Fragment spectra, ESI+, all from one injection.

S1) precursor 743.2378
71.049  113 C4H7O+
85.028  132 C4H5O2+
347.075  22 C17H15O8+
373.091  61 C19H17O8+
391.102  241 C19H19O9+
435.128  1000 C21H23O10+
Assignment: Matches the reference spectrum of Troxerutin. Formula C33H42O19, ion [M+H]+, structure CC1OC(OCC2OC(Oc3c(-c4ccc(OCCO)c(OCCO)c4)oc4cc(OCCO)cc(O)c4c3=O)C(O)C(O)C2O)C(O)C(O)C1O. Stereochemistry is not determined.

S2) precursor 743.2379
71.049  101 C4H7O+
85.028  134 C4H5O2+
345.057  23
347.075  51 C17H15O8+
373.091  54 C19H17O8+
391.102  264 C19H19O9+
417.117  23
435.128  1000 C21H23O10+
Assignment: [M+H]+, C33H42O19, CC1OC(OCC2OC(Oc3c(-c4ccc(OCCO)c(OCCO)c4)oc4cc(OCCO)cc(O)c4c3=O)C(O)C(O)C2O)C(O)C(O)C1O, Troxerutin [level 2] Isomers are not excluded.

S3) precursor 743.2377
71.049  90 C4H7O+
85.028  123 C4H5O2+
345.059  23 C17H13O8+
347.075  41 C17H15O8+
373.091  47 C19H17O8+
391.102  204 C19H19O9+
417.115  22
435.128  1000 C21H23O10+
Assignment: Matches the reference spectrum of Troxerutin. Formula C33H42O19, ion [M+H]+, structure CC1OC(OCC2OC(Oc3c(-c4ccc(OCCO)c(OCCO)c4)oc4cc(OCCO)cc(O)c4c3=O)C(O)C(O)C2O)C(O)C(O)C1O. No standard was run, so an isomer is possible.

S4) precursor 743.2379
57.034  91 C3H5O+
71.049  348 C4H7O+
85.028  488 C4H5O2+
285.041  92
287.054  50 C15H11O6+
301.035  79
301.071  88 C16H13O6+
302.042  100
303.049  396 C15H11O7+
329.064  249
331.081  115
345.061  193
346.067  285 C17H14O8+•
347.076  533 C17H15O8+
359.077  82
373.093  268
391.102  1000 C19H19O9+
435.128  667 C21H23O10+
Assignment: Tentative: Troxerutin (C33H42O19, [M+H]+), CC1OC(OCC2OC(Oc3c(-c4ccc(OCCO)c(OCCO)c4)oc4cc(OCCO)cc(O)c4c3=O)C(O)C(O)C2O)C(O)C(O)C1O, or a close isomer. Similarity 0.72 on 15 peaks.

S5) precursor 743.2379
57.034  53 C3H5O+
71.049  365 C4H7O+
85.028  465 C4H5O2+
220.036  62
285.039  55 C15H9O6+
287.053  88
301.033  73 C15H9O7+
302.040  72
303.050  458 C15H11O7+
329.064  282
331.080  59
345.059  186
346.068  250 C17H14O8+•
347.076  552 C17H15O8+
373.090  229
391.103  1000 C19H19O9+
435.127  735 C21H23O10+
683.886  50
Assignment: Level 3: C33H42O19 | [M+H]+ | Troxerutin or isomer | C1(O)C(O)C(COC2OC(C)C(O)C(O)C2O)OC(Oc2c(-c3ccc(OCCO)c(OCCO)c3)oc3cc(OCCO)cc(O)c3c2=O)C1O. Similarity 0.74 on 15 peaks.

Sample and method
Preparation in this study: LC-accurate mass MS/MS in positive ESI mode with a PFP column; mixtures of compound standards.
Sample: material: mixture of reference compounds (metabolites and exposome chemicals); method: positive ESI, PFP column; run type: standard
Title: 2022 CASMI Contest - Raw Data
Keywords: CASMI Metabolomics
Repository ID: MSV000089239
